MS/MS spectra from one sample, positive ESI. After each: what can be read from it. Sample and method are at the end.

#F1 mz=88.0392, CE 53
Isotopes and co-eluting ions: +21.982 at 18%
mass = 53.9519 intensity = 5
mass = 70.0653 intensity = 16
mass = 71.0129 intensity = 100 ion = C3H3O2+ loss of NH3
mass = 88.0393 intensity = 30 ion = precursor
Interpretation: The ion is C3H6NO2+. It comes off at 220 s.

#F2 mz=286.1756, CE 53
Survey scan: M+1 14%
mass = 70.0653 intensity = 100 ion = C4H8N+
mass = 86.0967 intensity = 6 ion = C5H12N+
mass = 92.0045 intensity = 5
mass = 98.0602 intensity = 11 ion = C5H8NO+
mass = 112.0505 intensity = 11 ion = C4H6N3O+
mass = 120.9141 intensity = 5
mass = 127.0868 intensity = 42 ion = C6H11N2O+
mass = 154.0608 intensity = 5 ion = C6H8N3O2+
mass = 155.0816 intensity = 10 ion = C7H11N2O2+
mass = 229.1554 intensity = 8 ion = C11H21N2O3+ loss of C2H3NO
mass = 259.1758 intensity = 5
mass = 269.1132 intensity = 7
mass = 286.1750 intensity = 41 ion = precursor
Interpretation: Ion C13H24N3O4+, likely [M+H]+ of C13H23N3O4; structure open. It comes off at 230 s.
Candidates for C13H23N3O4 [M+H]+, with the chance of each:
- Gly-Pro-Ile, CCC(C)C(NC(=O)C1CCCN1C(=O)CN)C(=O)O 0.08
- Gly-Pro-Leu, CC(C)CC(NC(=O)C1CCCN1C(=O)CN)C(=O)O 0.08
- none of these 0.84

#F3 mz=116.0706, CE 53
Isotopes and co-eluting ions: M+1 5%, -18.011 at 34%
mass = 70.0653 intensity = 88 ion = C4H8N+ loss of CH2O2
mass = 71.0129 intensity = 100 ion = C3H3O2+ loss of C2H7N
mass = 88.0394 intensity = 92 ion = C3H6NO2+ loss of C2H4
mass = 91.9995 intensity = 8
mass = 100.9060 intensity = 7
mass = 116.0708 intensity = 29 ion = precursor
Interpretation: Ion C5H10NO2+, likely [M+H]+ of C5H9NO2; structure open. It comes off at 242 s.

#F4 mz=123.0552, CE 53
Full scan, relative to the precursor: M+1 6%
mass = 53.0389 intensity = 5 ion = C4H5+ loss of C2H2N2O
mass = 68.0496 intensity = 2 ion = C4H6N+ loss of C2HNO
mass = 78.0339 intensity = 2 ion = C5H4N+ loss of CH3NO
mass = 80.0495 intensity = 56 ion = C5H6N+ loss of HNCO
mass = 92.0049 intensity = 2
mass = 95.0606 intensity = 2
mass = 96.0445 intensity = 19 ion = C5H6NO+ loss of HCN
mass = 123.0554 intensity = 100 ion = precursor
Interpretation: Level 2: Nicotinamide | C6H6N2O | [M+H]+ | NC(=O)c1cccnc1. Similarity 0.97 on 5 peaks. It comes off at 206 s.

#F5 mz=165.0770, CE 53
mass = 54.0343 intensity = 3 ion = C3H4N+
mass = 55.0295 intensity = 3 ion = C2H3N2+
mass = 65.9808 intensity = 3
mass = 69.0449 intensity = 7 ion = C3H5N2+ loss of C4H4N2O
mass = 81.0447 intensity = 6 ion = C4H5N2+ loss of C3H4N2O
mass = 86.0475 intensity = 3
mass = 92.0033 intensity = 4
mass = 108.0558 intensity = 7 ion = C5H6N3+ loss of C2H3NO
mass = 109.0762 intensity = 6 ion = C6H9N2+ loss of CN2O
mass = 124.0509 intensity = 8 ion = C5H6N3O+ loss of C2H3N
mass = 124.0589 intensity = 5
mass = 150.1153 intensity = 5
mass = 165.0774 intensity = 100 ion = precursor
Interpretation: The ion is C7H9N4O+. It comes off at 246 s.

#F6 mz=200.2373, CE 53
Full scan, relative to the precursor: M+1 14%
mass = 57.0702 intensity = 100 ion = C4H9+
mass = 71.0857 intensity = 40 ion = C5H11+
mass = 72.0887 intensity = 34
mass = 190.2160 intensity = 37
Interpretation: The ion is C13H30N+. It comes off at 223 s.

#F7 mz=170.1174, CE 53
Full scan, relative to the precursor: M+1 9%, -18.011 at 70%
mass = 84.0810 intensity = 10 ion = C5H10N+ loss of C4H6O2
mass = 91.0545 intensity = 5 ion = C7H7+ loss of C2H9NO2
mass = 92.0004 intensity = 13
mass = 92.0054 intensity = 7
mass = 94.0653 intensity = 10 ion = C6H8N+ loss of C3H8O2
mass = 95.0490 intensity = 8 ion = C6H7O+ loss of C3H9NO
mass = 112.0758 intensity = 100 ion = C6H10NO+ loss of C3H6O
mass = 170.1175 intensity = 37 ion = precursor
Interpretation: Ion C9H16NO2+, likely [M+H]+ of C9H15NO2; structure open. It comes off at 230 s.
Candidates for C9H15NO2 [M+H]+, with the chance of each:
- C=CC1NCC2OC(C)(C)OC12 0.06
- 4,4-dimethyl-3,5-dioxa-8-azatricyclo[5.2.1.02,6]decane, CC1(C)OC2C3CNC(C3)C2O1 0.04
- none of these 0.90

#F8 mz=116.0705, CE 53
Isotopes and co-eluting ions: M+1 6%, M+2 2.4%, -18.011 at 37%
mass = 51.0350 intensity = 5
mass = 52.9750 intensity = 5
mass = 62.0573 intensity = 5
mass = 70.0653 intensity = 74 ion = C4H8N+ loss of CH2O2
mass = 71.0129 intensity = 100 ion = C3H3O2+ loss of C2H7N
mass = 88.0394 intensity = 84 ion = C3H6NO2+ loss of C2H4
mass = 92.0029 intensity = 12
mass = 100.8758 intensity = 7
mass = 116.0705 intensity = 25 ion = precursor
Interpretation: Ion C5H10NO2+, likely [M+H]+ of C5H9NO2; structure open. It comes off at 220 s.

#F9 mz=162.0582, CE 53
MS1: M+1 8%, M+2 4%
mass = 57.9024 intensity = 7
mass = 58.0655 intensity = 100 ion = C3H8N+
mass = 58.9953 intensity = 81 ion = C2H3S+
mass = 73.0108 intensity = 14 ion = C3H5S+ loss of C3H7NO2
mass = 86.9903 intensity = 19 ion = C3H3OS+ loss of C3H9NO
mass = 91.9997 intensity = 13
mass = 92.0056 intensity = 16
mass = 99.0263 intensity = 20 ion = C5H7S+ loss of CH5NO2
mass = 116.0531 intensity = 15 ion = C5H10NS+ loss of CH2O2
mass = 145.0320 intensity = 23 ion = C6H9O2S+ loss of NH3
mass = 162.0584 intensity = 47 ion = precursor
Interpretation: Ion C6H12NO2S+, likely [M+H]+ of C6H11NO2S; structure open. It comes off at 229 s.
Candidates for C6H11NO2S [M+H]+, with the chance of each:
- CC1(C)NC(C(=O)O)CS1 0.29
- 2-ethyl-1,3-thiazolidine-4-carboxylic acid, CCC1NC(C(=O)O)CS1 0.24
- 6-methylthiomorpholine-3-carboxylic acid, CC1CNC(C(=O)O)CS1 0.04
- none of these 0.43

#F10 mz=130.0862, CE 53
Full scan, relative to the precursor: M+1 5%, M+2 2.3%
mass = 57.0702 intensity = 8 ion = C4H9+ loss of C2H3NO2
mass = 70.0288 intensity = 5 ion = C3H4NO+ loss of C3H8O
mass = 70.0651 intensity = 4
mass = 71.0129 intensity = 80 ion = C3H3O2+ loss of C3H9N
mass = 74.0965 intensity = 6 ion = C4H12N+ loss of C2O2
mass = 84.0442 intensity = 4 ion = C4H6NO+ loss of C2H6O
mass = 84.0808 intensity = 4 ion = C5H10N+ loss of CH2O2
mass = 85.0401 intensity = 3
mass = 88.0394 intensity = 100 ion = C3H6NO2+ loss of C3H6
Interpretation: Ion C6H12NO2+, likely [M+H]+ of C6H11NO2; structure open. It comes off at 213 s.
Candidates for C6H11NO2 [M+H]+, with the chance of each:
- CC(C)NC(=O)C=CO (in silico) 0.09
- 3-propoxyprop-2-enamide, CCCOC=CC(N)=O 0.03
- 3-hydroxy-N-propylprop-2-enamide, CCCNC(=O)C=CO 0.03
- none of these 0.85

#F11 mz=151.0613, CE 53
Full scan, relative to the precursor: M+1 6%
mass = 55.0295 intensity = 4 ion = C2H3N2+ loss of C4H4N2O
mass = 67.0294 intensity = 2 ion = C3H3N2+ loss of C3H4N2O
mass = 69.0449 intensity = 4 ion = C3H5N2+ loss of C3H2N2O
mass = 72.9370 intensity = 2
mass = 81.0447 intensity = 3 ion = C4H5N2+ loss of C2H2N2O
mass = 82.0399 intensity = 5 ion = C3H4N3+ loss of C3H3NO
mass = 87.0040 intensity = 2
mass = 92.0004 intensity = 7 ion = C4N2O+•
mass = 92.0240 intensity = 2 ion = C4H2N3+ loss of C2H5NO
mass = 94.0402 intensity = 4 ion = C4H4N3+ loss of C2H3NO
mass = 106.0403 intensity = 4 ion = C5H4N3+ loss of CH3NO
mass = 110.0201 intensity = 3
mass = 110.0350 intensity = 16 ion = C4H4N3O+ loss of C2H3N
mass = 133.0511 intensity = 8 ion = C6H5N4+ loss of H2O
mass = 151.0616 intensity = 100 ion = precursor
Interpretation: The ion is C6H7N4O+. It comes off at 242 s.

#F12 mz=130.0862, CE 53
mass = 57.0702 intensity = 23 ion = C4H9+ loss of C2H3NO2
mass = 70.0288 intensity = 3
mass = 70.0652 intensity = 4 ion = C4H8N+ loss of C2H4O2
mass = 71.0129 intensity = 72 ion = C3H3O2+ loss of C3H9N
mass = 74.0965 intensity = 15 ion = C4H12N+ loss of C2O2
mass = 84.0808 intensity = 5 ion = C5H10N+ loss of CH2O2
mass = 88.0394 intensity = 100 ion = C3H6NO2+ loss of C3H6
Interpretation: Ion C6H12NO2+, likely [M+H]+ of C6H11NO2; structure open. It comes off at 236 s.
Candidates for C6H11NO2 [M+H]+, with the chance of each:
- CC(C)NC(=O)C=CO (in silico) 0.09
- 3-propoxyprop-2-enamide, CCCOC=CC(N)=O 0.03
- 3-hydroxy-N-propylprop-2-enamide, CCCNC(=O)C=CO 0.03
- none of these 0.85

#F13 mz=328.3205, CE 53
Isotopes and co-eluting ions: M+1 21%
mass = 70.0653 intensity = 19 ion = C4H8N+
mass = 71.0859 intensity = 9 ion = C5H11+
mass = 72.0809 intensity = 98 ion = C4H10N+
mass = 73.0490 intensity = 8
mass = 90.0914 intensity = 19 ion = C4H12NO+
mass = 92.0011 intensity = 19
mass = 283.2650 intensity = 16
mass = 328.3210 intensity = 100 ion = precursor
Interpretation: Ion C20H42NO2+, likely [M+H]+ of C20H41NO2; structure open. Likely class: Fatty Acyls. It comes off at 252 s.
Candidates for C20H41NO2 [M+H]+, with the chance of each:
- 2-(dimethylamino)ethyl hexadecanoate, CCCCCCCCCCCCCCCC(=O)OCCN(C)C 0.16
- 1-(dimethylamino)ethyl hexadecanoate, CCCCCCCCCCCCCCCC(=O)OC(C)N(C)C 0.09
- none of these 0.75

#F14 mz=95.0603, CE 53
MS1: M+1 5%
mass = 54.0343 intensity = 100 ion = C3H4N+ loss of C2H3N
Interpretation: The ion is C5H7N2+. It comes off at 209 s.

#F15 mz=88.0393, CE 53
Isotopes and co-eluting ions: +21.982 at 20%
mass = 70.0654 intensity = 9
mass = 71.0129 intensity = 100 ion = C3H3O2+ loss of NH3
mass = 88.0393 intensity = 17 ion = precursor
Interpretation: The ion is C3H6NO2+. It comes off at 243 s.

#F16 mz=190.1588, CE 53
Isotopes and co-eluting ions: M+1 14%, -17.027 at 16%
mass = 55.0547 intensity = 6 ion = C4H7+
mass = 57.0701 intensity = 5 ion = C4H9+
mass = 65.0386 intensity = 5 ion = C5H5+
mass = 67.0543 intensity = 6 ion = C5H7+
mass = 69.0700 intensity = 37 ion = C5H9+
mass = 90.8776 intensity = 6
mass = 91.0543 intensity = 100 ion = C7H7+ loss of C6H13N
mass = 92.0041 intensity = 7
mass = 95.0856 intensity = 28 ion = C7H11+ loss of C6H9N
mass = 104.9383 intensity = 4
mass = 105.0700 intensity = 19 ion = C8H9+ loss of C5H11N
mass = 115.0543 intensity = 10
mass = 117.0700 intensity = 18 ion = C9H9+ loss of C4H11N
mass = 121.1602 intensity = 4
mass = 131.0855 intensity = 20 ion = C10H11+ loss of C3H9N
mass = 173.1327 intensity = 7 ion = C13H17+ loss of NH3
Interpretation: The ion is C13H20N+. It comes off at 239 s.

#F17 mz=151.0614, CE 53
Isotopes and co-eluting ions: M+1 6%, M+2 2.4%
mass = 55.0293 intensity = 7 ion = C2H3N2+ loss of C4H4N2O
mass = 67.0290 intensity = 2 ion = C3H3N2+ loss of C3H4N2O
mass = 69.0448 intensity = 2 ion = C3H5N2+ loss of C3H2N2O
mass = 79.0291 intensity = 3 ion = C4H3N2+ loss of C2H4N2O
mass = 81.0445 intensity = 2 ion = C4H5N2+ loss of C2H2N2O
mass = 82.0400 intensity = 3 ion = C3H4N3+ loss of C3H3NO
mass = 87.0038 intensity = 3
mass = 94.0401 intensity = 3 ion = C4H4N3+ loss of C2H3NO
mass = 106.0399 intensity = 3 ion = C5H4N3+ loss of CH3NO
mass = 110.0350 intensity = 10 ion = C4H4N3O+ loss of C2H3N
mass = 124.0509 intensity = 4 ion = C5H6N3O+ loss of HCN
mass = 133.0508 intensity = 8 ion = C6H5N4+ loss of H2O
mass = 151.0616 intensity = 100 ion = precursor
Interpretation: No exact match. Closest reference: Hypoxanthine, O=c1[nH]cnc2[nH]cnc12 ([M+H]+ 137.0458), shifted by +14.0157 (+CH2). Ion C6H7N4O+, neutral C6H6N4O. Probably one more CH2 (methylated form or homolog); the site is not known. The link is tentative. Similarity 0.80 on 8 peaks. It comes off at 219 s.

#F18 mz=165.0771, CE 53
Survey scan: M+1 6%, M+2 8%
mass = 55.0297 intensity = 4 ion = C2H3N2+
mass = 60.9332 intensity = 3
mass = 69.0452 intensity = 8 ion = C3H5N2+ loss of C4H4N2O
mass = 81.0449 intensity = 5 ion = C4H5N2+ loss of C3H4N2O
mass = 108.0558 intensity = 7 ion = C5H6N3+ loss of C2H3NO
mass = 124.0509 intensity = 8 ion = C5H6N3O+ loss of C2H3N
mass = 124.0591 intensity = 6
mass = 146.1092 intensity = 4
mass = 165.0773 intensity = 100 ion = precursor
Interpretation: The ion is C7H9N4O+. It comes off at 223 s.

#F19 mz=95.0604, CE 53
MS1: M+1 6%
mass = 54.0343 intensity = 100 ion = C3H4N+ loss of C2H3N
Interpretation: The ion is C5H7N2+. It comes off at 255 s.

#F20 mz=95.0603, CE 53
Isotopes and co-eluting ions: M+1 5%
mass = 54.0342 intensity = 100 ion = C3H4N+ loss of C2H3N
Interpretation: The ion is C5H7N2+. May be an in-source fragment. It comes off at 232 s.

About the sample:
Organism or sample type: Mus musculus
Mass spectrometer: Thermo Q Exactive Orbitrap
Time: 4 h after injection
Material: duodenum intestinal content
Treatment: vehicle (saline)
Sample metadata: sample source: Intestinal content; treatment group: Vehicle; chromatography: HILIC; Merck SeQuant ZIC-HILIC (150 x 2.1 mm, 5 µm)
Data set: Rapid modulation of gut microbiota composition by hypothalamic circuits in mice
